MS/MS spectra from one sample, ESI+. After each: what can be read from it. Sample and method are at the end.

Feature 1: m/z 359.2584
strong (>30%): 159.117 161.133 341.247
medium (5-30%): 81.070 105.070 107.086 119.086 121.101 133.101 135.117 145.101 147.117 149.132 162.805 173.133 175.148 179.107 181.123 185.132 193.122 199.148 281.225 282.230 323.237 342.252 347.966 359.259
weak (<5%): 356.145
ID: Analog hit: Muricholic acid | CC(CCC(=O)O)C1CCC2C3C(O)C(O)C4CC(O)CCC4(C)C3CCC12C | [M+H-2H2O]+ | delta -14.0157 | -CH2. (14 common, 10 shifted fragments) That gives C23H35O3+. The formula is firmer than the structure. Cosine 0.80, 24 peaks. It comes off at 4.2 min.
Peak formulas, by exact mass: 359.259: C23H35O3+ precursor; 341.247: C23H33O2+; 323.237: C23H31O+; 199.148: C15H19+; 193.122: C12H17O2+; 185.132: C14H17+; 181.123: C11H17O2+; 179.107: C11H15O2+; 175.148: C13H19+; 173.133: C13H17+; 161.133: C12H17+; 159.117: C12H15+; 149.132: C11H17+; 147.117: C11H15+; 145.101: C11H13+; 135.117: C10H15+; 133.101: C10H13+; 121.101: C9H13+; 119.086: C9H11+; 107.086: C8H11+; 105.070: C8H9+; 81.070: C6H9+

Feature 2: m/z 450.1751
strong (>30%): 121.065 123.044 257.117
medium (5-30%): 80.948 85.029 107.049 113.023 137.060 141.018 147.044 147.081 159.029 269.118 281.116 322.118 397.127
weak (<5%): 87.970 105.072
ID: Likely formula C22H24O9 ([M+NH4]+, ion C22H28NO9+). It comes off at 4.2 min.
Peak formulas, by exact mass: 397.127: C22H21O7+; 281.116: C18H17O3+; 269.118: C17H17O3+; 257.117: C16H17O3+; 159.029: C6H7O5+; 147.081: C10H11O+; 147.044: C9H7O2+; 141.018: C6H5O4+; 137.060: C8H9O2+; 123.044: C7H7O2+; 121.065: C8H9O+; 113.023: C5H5O3+; 107.049: C7H7O+; 85.029: C4H5O2+

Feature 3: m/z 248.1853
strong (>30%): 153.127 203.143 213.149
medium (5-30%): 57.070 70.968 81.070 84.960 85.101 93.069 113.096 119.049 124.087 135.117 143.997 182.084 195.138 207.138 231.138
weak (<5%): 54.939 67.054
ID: Likely formula C12H22O4 ([M+NH4]+, ion C12H26NO4+). It comes off at 4.2 min.
Peak formulas, by exact mass: 213.149: C12H21O3+; 195.138: C12H19O2+; 153.127: C10H17O+; 135.117: C10H15+; 119.049: C8H7O+; 113.096: C7H13O+; 93.069: C7H9+; 85.101: C6H13+; 81.070: C6H9+; 67.054: C5H7+; 57.070: C4H9+

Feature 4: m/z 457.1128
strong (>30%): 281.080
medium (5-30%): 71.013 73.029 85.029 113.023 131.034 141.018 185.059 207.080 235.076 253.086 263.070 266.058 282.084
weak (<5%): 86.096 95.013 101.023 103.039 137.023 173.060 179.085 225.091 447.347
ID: Best ion formula, uncertain: C23H21O10+. It comes off at 4.3 min.
Peak formulas, by exact mass: 281.080: C17H13O4+; 263.070: C17H11O3+; 253.086: C16H13O3+; 235.076: C16H11O2+; 207.080: C15H11O+; 185.059: C12H9O2+; 141.018: C6H5O4+; 131.034: C5H7O4+; 113.023: C5H5O3+; 85.029: C4H5O2+; 73.029: C3H5O2+; 71.013: C3H3O2+

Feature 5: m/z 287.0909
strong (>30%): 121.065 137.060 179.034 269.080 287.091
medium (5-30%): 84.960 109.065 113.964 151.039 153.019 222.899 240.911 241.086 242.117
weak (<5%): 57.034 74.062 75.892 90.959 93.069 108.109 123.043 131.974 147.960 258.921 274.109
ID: Likely formula C16H14O5 ([M+H]+, ion C16H15O5+). It comes off at 4.3 min.
Peak formulas, by exact mass: 287.091: C16H15O5+ precursor; 269.080: C16H13O4+; 241.086: C15H13O3+; 179.034: C9H7O4+; 153.019: C7H5O4+; 151.039: C8H7O3+; 137.060: C8H9O2+; 123.043: C7H7O2+; 121.065: C8H9O+; 109.065: C7H9O+
Candidates for C16H14O5 [M+H]+, with the chance of each: 2,3-dihydrobiochanin A, COc1ccc(C2COc3cc(O)cc(O)c3C2=O)cc1 (0.47); something else (0.53)

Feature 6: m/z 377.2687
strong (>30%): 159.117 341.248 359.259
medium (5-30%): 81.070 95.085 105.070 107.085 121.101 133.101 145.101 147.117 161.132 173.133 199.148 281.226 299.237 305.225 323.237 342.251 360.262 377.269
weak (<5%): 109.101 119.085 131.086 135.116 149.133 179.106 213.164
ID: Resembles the [M+H]+ spectrum of Digitoxigenin (CC12CCC(O)CC1CCC1C2CCC2(C)C(C3=CC(=O)OC3)CCC12O, m/z 375.2530); the precursor differs by +H2. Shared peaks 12, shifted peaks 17. Likely C23H36O4, observed as [M+H]+. Suggests two more hydrogens (a reduced form). Treat the relationship as a lead only. It comes off at 4.3 min.
Peak formulas, by exact mass: 377.269: C23H37O4+ precursor; 359.259: C23H35O3+; 341.248: C23H33O2+; 323.237: C23H31O+; 281.226: C21H29+; 213.164: C16H21+; 199.148: C15H19+; 179.106: C11H15O2+; 173.133: C13H17+; 161.132: C12H17+; 159.117: C12H15+; 149.133: C11H17+; 147.117: C11H15+; 145.101: C11H13+; 135.116: C10H15+; 133.101: C10H13+; 131.086: C10H11+; 121.101: C9H13+; 119.085: C9H11+; 109.101: C8H13+; 107.085: C8H11+; 105.070: C8H9+; 95.085: C7H11+; 81.070: C6H9+

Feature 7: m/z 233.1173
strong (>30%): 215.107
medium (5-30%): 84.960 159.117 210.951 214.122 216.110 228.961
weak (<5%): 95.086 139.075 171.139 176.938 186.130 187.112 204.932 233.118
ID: Likely formula C14H16O3 ([M+H]+, ion C14H17O3+). It comes off at 4.3 min.
Peak formulas, by exact mass: 233.118: C14H17O3+ precursor; 215.107: C14H15O2+; 187.112: C13H15O+; 159.117: C12H15+; 139.075: C8H11O2+

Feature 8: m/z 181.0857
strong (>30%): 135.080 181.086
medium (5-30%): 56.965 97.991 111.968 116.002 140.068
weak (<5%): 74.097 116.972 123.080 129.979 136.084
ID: Likely formula C10H12O3 ([M+H]+, ion C10H13O3+). It comes off at 4.7 min.
Peak formulas, by exact mass: 181.086: C10H13O3+ precursor; 135.080: C9H11O+

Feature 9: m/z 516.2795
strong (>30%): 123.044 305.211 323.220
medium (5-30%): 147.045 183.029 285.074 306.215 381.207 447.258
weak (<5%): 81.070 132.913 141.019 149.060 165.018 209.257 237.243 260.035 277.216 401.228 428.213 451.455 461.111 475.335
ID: Likely formula C25H38O10 ([M+NH4]+, ion C25H42NO10+). It comes off at 4.9 min.
Peak formulas, by exact mass: 447.258: C22H39O9+; 381.207: C24H29O4+; 323.220: C19H31O4+; 305.211: C19H29O3+; 183.029: C8H7O5+; 165.018: C8H5O4+; 147.045: C9H7O2+; 123.044: C7H7O2+

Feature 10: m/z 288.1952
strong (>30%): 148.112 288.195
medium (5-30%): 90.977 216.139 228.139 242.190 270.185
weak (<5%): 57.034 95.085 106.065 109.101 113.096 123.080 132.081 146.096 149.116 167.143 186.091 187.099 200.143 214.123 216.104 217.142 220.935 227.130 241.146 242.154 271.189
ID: Level 4: C18H26NO2+. It comes off at 5.5 min.
Peak formulas, by exact mass: 288.195: C18H26NO2+ precursor; 270.185: C18H24NO+; 242.190: C17H24N+; 242.154: C16H20NO+; 228.139: C15H18NO+; 216.139: C14H18NO+; 186.091: C12H12NO+; 167.143: C11H19O+; 148.112: C10H14N+; 146.096: C10H12N+; 132.081: C9H10N+; 113.096: C7H13O+; 106.065: C7H8N+; 95.085: C7H11+; 57.034: C3H5O+

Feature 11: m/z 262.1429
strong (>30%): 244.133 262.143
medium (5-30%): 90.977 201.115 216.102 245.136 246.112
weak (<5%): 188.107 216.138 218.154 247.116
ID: Likely formula C15H19NO3 ([M+H]+, ion C15H20NO3+). It comes off at 5.8 min.
Peak formulas, by exact mass: 262.143: C15H20NO3+ precursor; 246.112: C14H16NO3+; 244.133: C15H18NO2+; 216.102: C13H14NO2+; 201.115: C13H15NO+•
Candidates for C15H19NO3 [M+H]+, with the chance of each: CCN(CC)c1ccc2c(C)c(CO)c(=O)oc2c1 (0.36); something else (0.64)

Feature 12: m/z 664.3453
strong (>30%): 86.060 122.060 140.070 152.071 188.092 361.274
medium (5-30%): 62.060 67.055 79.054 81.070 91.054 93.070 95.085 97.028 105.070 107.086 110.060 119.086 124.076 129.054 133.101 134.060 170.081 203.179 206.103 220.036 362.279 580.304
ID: Likely formula C31H54NO12P ([M+H]+, ion C31H55NO12P+). It comes off at 5.9 min.
Peak formulas, by exact mass: 580.304: C30H47NO8P+; 361.274: C23H37O3+; 220.036: C7H11NO5P+; 206.103: C8H16NO5+; 203.179: C15H23+; 188.092: C8H14NO4+; 170.081: C8H12NO3+; 152.071: C8H10NO2+; 140.070: C7H10NO2+; 134.060: C8H8NO+; 133.101: C10H13+; 129.054: C6H9O3+; 124.076: C7H10NO+; 122.060: C7H8NO+; 119.086: C9H11+; 110.060: C6H8NO+; 107.086: C8H11+; 105.070: C8H9+; 97.028: C5H5O2+; 95.085: C7H11+; 93.070: C7H9+; 91.054: C7H7+; 86.060: C4H8NO+; 81.070: C6H9+; 79.054: C6H7+; 67.055: C5H7+; 62.060: C2H8NO+
Candidates for C31H54NO12P [M+H]+, with the chance of each: CCCCCC=CCC=CCC=CCC=CCCCC(=O)OC(CO)COP(=O)(O)OCCNCC1(O)OCC(O)C(O)C1O (in silico) (0.14); CCCCCC=CCC=CCC=CCC=CCCCC(=O)OCC(O)COP(=O)(O)OCCNCC1(O)OCC(O)C(O)C1O (in silico) (0.08); something else (0.78)

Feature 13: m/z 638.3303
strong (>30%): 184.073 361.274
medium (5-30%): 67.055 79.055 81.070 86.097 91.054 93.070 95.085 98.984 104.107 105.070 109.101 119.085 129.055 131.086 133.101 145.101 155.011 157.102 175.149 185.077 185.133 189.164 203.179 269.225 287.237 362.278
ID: Composition C29H53NO12P+; not identified further. Likely class: Glycerophospholipids. It comes off at 5.9 min.
Peak formulas, by exact mass: 361.274: C23H37O3+; 287.237: C20H31O+; 203.179: C15H23+; 189.164: C14H21+; 185.133: C14H17+; 184.073: C5H15NO4P+; 175.149: C13H19+; 157.102: C12H13+; 155.011: C3H8O5P+; 145.101: C11H13+; 133.101: C10H13+; 131.086: C10H11+; 129.055: C6H9O3+; 119.085: C9H11+; 109.101: C8H13+; 105.070: C8H9+; 98.984: H4O4P+; 95.085: C7H11+; 93.070: C7H9+; 91.054: C7H7+; 81.070: C6H9+; 79.055: C6H7+; 67.055: C5H7+

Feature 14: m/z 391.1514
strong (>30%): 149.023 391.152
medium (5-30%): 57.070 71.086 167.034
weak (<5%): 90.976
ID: Composition C22H24NaO5+; not identified further. This ion alone may not settle the call. It comes off at 6.2 min.
Peak formulas, by exact mass: 391.152: C22H24NaO5+ precursor; 167.034: C8H7O4+; 149.023: C8H5O3+; 71.086: C5H11+; 57.070: C4H9+

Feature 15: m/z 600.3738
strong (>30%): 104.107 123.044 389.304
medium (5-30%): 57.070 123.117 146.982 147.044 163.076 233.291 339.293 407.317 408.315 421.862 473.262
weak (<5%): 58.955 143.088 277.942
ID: Composition C31H54NO10+; not identified further. It comes off at 6.5 min.
Peak formulas, by exact mass: 473.262: C23H39NO9+•; 407.317: C25H43O4+; 389.304: C25H41O3+; 163.076: C10H11O2+; 147.044: C9H7O2+; 123.117: C9H15+; 123.044: C7H7O2+; 57.070: C4H9+

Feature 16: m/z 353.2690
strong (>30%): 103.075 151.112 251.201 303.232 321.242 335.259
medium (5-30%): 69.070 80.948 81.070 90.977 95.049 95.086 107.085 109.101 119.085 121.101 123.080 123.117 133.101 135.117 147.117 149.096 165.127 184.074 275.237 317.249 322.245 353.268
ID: Likely formula C21H36O4 ([M+H]+, ion C21H37O4+). It comes off at 6.8 min.
Peak formulas, by exact mass: 353.268: C21H37O4+ precursor; 335.259: C21H35O3+; 321.242: C20H33O3+; 317.249: C21H33O2+; 303.232: C20H31O2+; 275.237: C19H31O+; 251.201: C16H27O2+; 184.074: C9H12O4+•; 165.127: C11H17O+; 151.112: C10H15O+; 149.096: C10H13O+; 147.117: C11H15+; 135.117: C10H15+; 133.101: C10H13+; 123.117: C9H15+; 123.080: C8H11O+; 121.101: C9H13+; 119.085: C9H11+; 109.101: C8H13+; 107.085: C8H11+; 103.075: C5H11O2+; 95.086: C7H11+; 95.049: C6H7O+; 81.070: C6H9+; 69.070: C5H9+

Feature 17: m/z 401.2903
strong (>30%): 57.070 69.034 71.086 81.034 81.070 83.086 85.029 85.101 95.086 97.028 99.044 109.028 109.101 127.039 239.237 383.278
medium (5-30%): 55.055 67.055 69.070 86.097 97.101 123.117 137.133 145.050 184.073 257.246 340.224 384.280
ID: Composition C22H41O6+; not identified further. It comes off at 6.9 min.
Peak formulas, by exact mass: 383.278: C22H39O5+; 239.237: C16H31O+; 145.050: C6H9O4+; 137.133: C10H17+; 127.039: C6H7O3+; 123.117: C9H15+; 109.101: C8H13+; 109.028: C6H5O2+; 99.044: C5H7O2+; 97.101: C7H13+; 97.028: C5H5O2+; 95.086: C7H11+; 85.101: C6H13+; 85.029: C4H5O2+; 83.086: C6H11+; 81.070: C6H9+; 81.034: C5H5O+; 71.086: C5H11+; 69.070: C5H9+; 69.034: C4H5O+; 67.055: C5H7+; 57.070: C4H9+; 55.055: C4H7+

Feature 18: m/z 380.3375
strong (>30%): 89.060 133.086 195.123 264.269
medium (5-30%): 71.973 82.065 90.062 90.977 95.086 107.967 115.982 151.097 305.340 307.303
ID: Composition C20H46NO5+; not identified further. Likely class: Organooxygen compounds. It comes off at 7.1 min.
Peak formulas, by exact mass: 264.269: C18H34N+; 195.123: C8H19O5+; 151.097: C6H15O4+; 95.086: C7H11+

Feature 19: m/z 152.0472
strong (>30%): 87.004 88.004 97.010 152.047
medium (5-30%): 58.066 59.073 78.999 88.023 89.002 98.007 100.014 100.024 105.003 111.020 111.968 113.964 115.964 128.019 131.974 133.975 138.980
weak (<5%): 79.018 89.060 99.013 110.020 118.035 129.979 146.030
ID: No annotation. It comes off at 7.1 min.

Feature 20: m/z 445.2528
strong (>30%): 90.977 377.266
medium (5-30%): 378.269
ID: No annotation. It comes off at 7.5 min.
